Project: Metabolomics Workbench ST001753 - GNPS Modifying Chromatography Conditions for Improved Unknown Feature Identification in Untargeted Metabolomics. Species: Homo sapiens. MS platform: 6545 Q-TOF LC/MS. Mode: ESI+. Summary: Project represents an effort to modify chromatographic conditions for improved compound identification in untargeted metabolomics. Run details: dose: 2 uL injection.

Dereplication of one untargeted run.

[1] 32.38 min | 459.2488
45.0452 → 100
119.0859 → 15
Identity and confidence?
No annotation.

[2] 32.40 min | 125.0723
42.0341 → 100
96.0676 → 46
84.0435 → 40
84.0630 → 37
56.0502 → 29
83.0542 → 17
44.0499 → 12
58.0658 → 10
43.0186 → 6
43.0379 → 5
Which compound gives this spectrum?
The ion is C6H9N2O+. Estimated probability 0.91.
Fragment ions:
- 42.0341 C2H4N+ (C4H5NO lost)
- 43.0186 C2H3O+ (C4H6N2 lost)
- 44.0499 C2H6N+ (C4H3NO lost)
- 56.0502 C3H6N+ (C3H3NO lost)
- 58.0658 C3H8N+ (C3HNO lost)
- 84.0435 C4H6NO+ (C2H3N lost)

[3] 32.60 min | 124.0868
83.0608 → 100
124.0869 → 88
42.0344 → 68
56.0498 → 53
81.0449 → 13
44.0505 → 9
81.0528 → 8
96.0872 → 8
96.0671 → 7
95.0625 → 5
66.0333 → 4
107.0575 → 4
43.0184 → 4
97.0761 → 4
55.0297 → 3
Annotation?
Level 3: related to the [M+H]+ ion of 2,3,5-Trimethylpyrazine, Cc1cnc(C)c(C)n1, with +N -CH (+0.9952 Da). Likely C6H9N3, observed as [M+H]+. The scaffold is a hypothesis.
Fragment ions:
- 42.0344 C2H4N+ (C4H6N2 lost)
- 55.0297 C2H3N2+ (C4H7N lost)
- 56.0498 C3H6N+ (C3H4N2 lost)
- 66.0333 C4H4N+ (C2H6N2 lost)
- 81.0449 C4H5N2+ (C2H5N lost)
- 83.0608 C4H7N2+ (C2H3N lost)
- 97.0761 C5H9N2+ (HCN lost)
- 124.0869 C6H10N3+ precursor

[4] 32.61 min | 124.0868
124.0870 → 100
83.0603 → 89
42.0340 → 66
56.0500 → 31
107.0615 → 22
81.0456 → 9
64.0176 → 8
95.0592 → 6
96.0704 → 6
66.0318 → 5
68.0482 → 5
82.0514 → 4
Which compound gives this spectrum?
The ion is C6H10N3+. Possibly formed in the source. Estimated probability 1.00.
Fragment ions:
- 42.0340 C2H4N+ (C4H6N2 lost)
- 56.0500 C3H6N+ (C3H4N2 lost)
- 64.0176 C4H2N+ (C2H8N2 lost)
- 83.0603 C4H7N2+ (C2H3N lost)
- 95.0592 C5H7N2+ (CH3N lost)
- 124.0870 C6H10N3+ precursor

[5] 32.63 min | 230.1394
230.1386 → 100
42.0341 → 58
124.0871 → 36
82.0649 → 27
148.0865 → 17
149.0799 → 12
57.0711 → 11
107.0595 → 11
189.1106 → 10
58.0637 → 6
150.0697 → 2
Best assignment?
The ion is C12H16N5+. Class: Diazines. Estimated probability 0.94.
Fragment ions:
- 42.0341 C2H4N+
- 82.0649 C5H8N+
- 107.0595 C6H7N2+
- 124.0871 C6H10N3+
- 148.0865 C8H10N3+ (C4H6N2 lost)
- 230.1386 C12H16N5+ precursor

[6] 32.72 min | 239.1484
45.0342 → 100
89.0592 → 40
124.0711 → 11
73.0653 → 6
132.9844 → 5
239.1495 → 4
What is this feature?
Likely formula C10H22O6 ([M+H]+, ion C10H23O6+). Class: Organooxygen compounds. Estimated probability 0.92.
Fragment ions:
- 45.0342 C2H5O+
- 73.0653 C4H9O+
- 89.0592 C4H9O2+
- 239.1495 C10H23O6+ precursor
Chance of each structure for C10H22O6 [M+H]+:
- pentaethylene glycol, OCCOCCOCCOCCOCCO 30%
- none of these 70%

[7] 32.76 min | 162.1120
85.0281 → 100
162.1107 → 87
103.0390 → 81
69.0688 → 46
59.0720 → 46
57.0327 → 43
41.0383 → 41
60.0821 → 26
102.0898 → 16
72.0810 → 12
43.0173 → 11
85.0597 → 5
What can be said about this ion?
The ion is C7H16NO3+. Class: Organonitrogen compounds. Estimated probability 1.00.
Fragment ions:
- 41.0383 C3H5+
- 43.0173 C2H3O+
- 57.0327 C3H5O+
- 69.0688 C5H9+ (C2H7NO3 lost)
- 72.0810 C4H10N+ (C3H6O3 lost)
- 85.0281 C4H5O2+ (C3H11NO lost)
- 103.0390 C4H7O3+ (C3H9N lost)
- 162.1107 C7H16NO3+ precursor

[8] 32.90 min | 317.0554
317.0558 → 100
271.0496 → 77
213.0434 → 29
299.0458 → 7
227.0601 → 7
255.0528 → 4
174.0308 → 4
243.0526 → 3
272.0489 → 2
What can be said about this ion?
No annotation.

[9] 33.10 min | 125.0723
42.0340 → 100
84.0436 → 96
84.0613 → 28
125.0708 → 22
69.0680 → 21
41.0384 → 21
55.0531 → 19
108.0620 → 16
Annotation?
The ion is C6H9N2O+. Estimated probability 0.91.
Fragment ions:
- 41.0384 C3H5+ (C3H4N2O lost)
- 42.0340 C2H4N+ (C4H5NO lost)
- 55.0531 C4H7+ (C2H2N2O lost)
- 84.0436 C4H6NO+ (C2H3N lost)
- 125.0708 C6H9N2O+ precursor

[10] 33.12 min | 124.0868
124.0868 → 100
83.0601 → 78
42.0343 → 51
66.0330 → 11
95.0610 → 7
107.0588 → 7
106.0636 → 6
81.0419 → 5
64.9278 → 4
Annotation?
The ion is C6H10N3+. Possibly formed in the source. Estimated probability 1.00.
Fragment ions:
- 42.0343 C2H4N+ (C4H6N2 lost)
- 66.0330 C4H4N+ (C2H6N2 lost)
- 83.0601 C4H7N2+ (C2H3N lost)
- 95.0610 C5H7N2+ (CH3N lost)
- 124.0868 C6H10N3+ precursor

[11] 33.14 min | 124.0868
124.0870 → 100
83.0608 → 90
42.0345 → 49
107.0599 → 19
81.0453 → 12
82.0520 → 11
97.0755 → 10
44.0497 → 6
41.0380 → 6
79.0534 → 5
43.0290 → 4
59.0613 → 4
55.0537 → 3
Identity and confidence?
The ion is C6H10N3+. Possibly formed in the source. Estimated probability 1.00.
Fragment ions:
- 41.0380 C3H5+ (C3H5N3 lost)
- 42.0345 C2H4N+ (C4H6N2 lost)
- 44.0497 C2H6N+ (C4H4N2 lost)
- 81.0453 C4H5N2+ (C2H5N lost)
- 83.0608 C4H7N2+ (C2H3N lost)
- 97.0755 C5H9N2+ (HCN lost)
- 107.0599 C6H7N2+ (NH3 lost)
- 124.0870 C6H10N3+ precursor

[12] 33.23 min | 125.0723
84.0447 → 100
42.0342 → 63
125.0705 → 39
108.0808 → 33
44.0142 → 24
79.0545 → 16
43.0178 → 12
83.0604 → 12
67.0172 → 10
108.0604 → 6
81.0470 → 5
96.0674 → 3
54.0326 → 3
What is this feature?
The ion is C6H9N2O+. Estimated probability 0.91.
Fragment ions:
- 42.0342 C2H4N+ (C4H5NO lost)
- 43.0178 C2H3O+ (C4H6N2 lost)
- 67.0172 C4H3O+ (C2H6N2 lost)
- 83.0604 C4H7N2+ (C2H2O lost)
- 84.0447 C4H6NO+ (C2H3N lost)
- 125.0705 C6H9N2O+ precursor

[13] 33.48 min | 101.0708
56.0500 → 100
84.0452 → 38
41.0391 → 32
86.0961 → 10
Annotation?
The ion is C4H9N2O+. Estimated probability 1.00.
Fragment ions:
- 41.0391 C3H5+ (CH4N2O lost)
- 56.0500 C3H6N+ (CH3NO lost)
- 84.0452 C4H6NO+ (NH3 lost)

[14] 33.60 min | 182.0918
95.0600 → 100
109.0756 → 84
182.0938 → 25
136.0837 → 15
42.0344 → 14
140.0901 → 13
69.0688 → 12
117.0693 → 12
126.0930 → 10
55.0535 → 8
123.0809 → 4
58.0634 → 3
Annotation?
Likely formula C8H11N3O2 ([M+H]+, ion C8H12N3O2+). Class: Carboxylic acids and derivatives. Estimated probability 0.92.
Fragment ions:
- 42.0344 C2H4N+
- 55.0535 C4H7+
- 69.0688 C5H9+
- 95.0600 C5H7N2+ (C3H5NO2 lost)
- 109.0756 C6H9N2+ (C2H3NO2 lost)
- 182.0938 C8H12N3O2+ precursor
Chance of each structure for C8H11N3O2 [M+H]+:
- CC1NC(C(=O)O)Cc2[nH]cnc21 36%
- CC1(C(=O)O)Cc2nc[nH]c2CN1 10%
- CC1(C(=O)O)NCCc2[nH]cnc21 4%
- Cn1cnc2c1CC(C(=O)O)NC2 3%
- none of these 47%

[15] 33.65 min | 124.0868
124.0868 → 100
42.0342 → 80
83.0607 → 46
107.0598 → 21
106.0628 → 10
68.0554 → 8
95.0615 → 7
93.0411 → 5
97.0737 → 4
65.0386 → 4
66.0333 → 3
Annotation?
The ion is C6H10N3+. Possibly formed in the source. Estimated probability 1.00.
Fragment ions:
- 42.0342 C2H4N+ (C4H6N2 lost)
- 65.0386 C5H5+ (CH5N3 lost)
- 83.0607 C4H7N2+ (C2H3N lost)
- 107.0598 C6H7N2+ (NH3 lost)
- 124.0868 C6H10N3+ precursor

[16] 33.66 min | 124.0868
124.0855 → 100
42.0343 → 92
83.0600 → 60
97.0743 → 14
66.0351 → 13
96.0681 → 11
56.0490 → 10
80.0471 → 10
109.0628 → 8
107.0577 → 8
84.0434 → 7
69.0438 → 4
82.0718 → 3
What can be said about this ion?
The ion is C6H10N3+. Possibly formed in the source. Estimated probability 1.00.
Fragment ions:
- 42.0343 C2H4N+ (C4H6N2 lost)
- 56.0490 C3H6N+ (C3H4N2 lost)
- 69.0438 C3H5N2+ (C3H5N lost)
- 83.0600 C4H7N2+ (C2H3N lost)
- 124.0855 C6H10N3+ precursor

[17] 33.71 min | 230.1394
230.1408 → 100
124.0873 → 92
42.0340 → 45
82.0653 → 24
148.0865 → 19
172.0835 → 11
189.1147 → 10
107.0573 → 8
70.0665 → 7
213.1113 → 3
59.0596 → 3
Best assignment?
The ion is C12H16N5+. Class: Diazines. Estimated probability 0.94.
Fragment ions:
- 42.0340 C2H4N+
- 82.0653 C5H8N+
- 124.0873 C6H10N3+
- 148.0865 C8H10N3+ (C4H6N2 lost)
- 230.1408 C12H16N5+ precursor

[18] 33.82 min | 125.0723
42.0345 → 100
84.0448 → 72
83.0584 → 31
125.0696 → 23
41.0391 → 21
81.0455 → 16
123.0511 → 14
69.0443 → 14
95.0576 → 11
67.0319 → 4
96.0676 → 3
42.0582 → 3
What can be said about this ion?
The ion is C6H9N2O+. Estimated probability 0.91.
Fragment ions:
- 41.0391 C3H5+ (C3H4N2O lost)
- 42.0345 C2H4N+ (C4H5NO lost)
- 69.0443 C3H5N2+ (C3H4O lost)
- 81.0455 C4H5N2+ (C2H4O lost)
- 84.0448 C4H6NO+ (C2H3N lost)
- 125.0696 C6H9N2O+ precursor

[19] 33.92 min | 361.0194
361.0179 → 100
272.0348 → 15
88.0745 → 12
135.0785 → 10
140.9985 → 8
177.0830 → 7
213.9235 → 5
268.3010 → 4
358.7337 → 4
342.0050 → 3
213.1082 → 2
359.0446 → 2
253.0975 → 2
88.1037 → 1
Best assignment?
No confident match or formula.

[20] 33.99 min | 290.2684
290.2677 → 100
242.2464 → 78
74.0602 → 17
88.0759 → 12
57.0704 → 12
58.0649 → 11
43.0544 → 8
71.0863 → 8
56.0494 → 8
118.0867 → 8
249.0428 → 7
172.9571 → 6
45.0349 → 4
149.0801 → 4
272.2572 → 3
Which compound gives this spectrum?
The ion is C16H36NO3+. Class: Organonitrogen compounds. Estimated probability 0.99.
Fragment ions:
- 43.0544 C3H7+
- 56.0494 C3H6N+
- 57.0704 C4H9+
- 58.0649 C3H8N+
- 71.0863 C5H11+
- 74.0602 C3H8NO+
- 88.0759 C4H10NO+
- 118.0867 C5H12NO2+
- 242.2464 C15H32NO+ (CH4O2 lost)
- 290.2677 C16H36NO3+ precursor

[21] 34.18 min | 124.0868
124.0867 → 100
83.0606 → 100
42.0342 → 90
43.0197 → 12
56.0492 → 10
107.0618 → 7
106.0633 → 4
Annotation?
The ion is C6H10N3+. Possibly formed in the source. Estimated probability 1.00.
Fragment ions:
- 42.0342 C2H4N+ (C4H6N2 lost)
- 56.0492 C3H6N+ (C3H4N2 lost)
- 83.0606 C4H7N2+ (C2H3N lost)
- 124.0867 C6H10N3+ precursor

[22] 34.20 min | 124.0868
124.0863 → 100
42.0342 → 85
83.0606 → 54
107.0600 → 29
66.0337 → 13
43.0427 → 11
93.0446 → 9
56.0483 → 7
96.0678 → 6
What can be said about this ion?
The ion is C6H10N3+. Possibly formed in the source. Estimated probability 1.00.
Fragment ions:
- 42.0342 C2H4N+ (C4H6N2 lost)
- 66.0337 C4H4N+ (C2H6N2 lost)
- 83.0606 C4H7N2+ (C2H3N lost)
- 93.0446 C5H5N2+ (CH5N lost)
- 107.0600 C6H7N2+ (NH3 lost)
- 124.0863 C6H10N3+ precursor
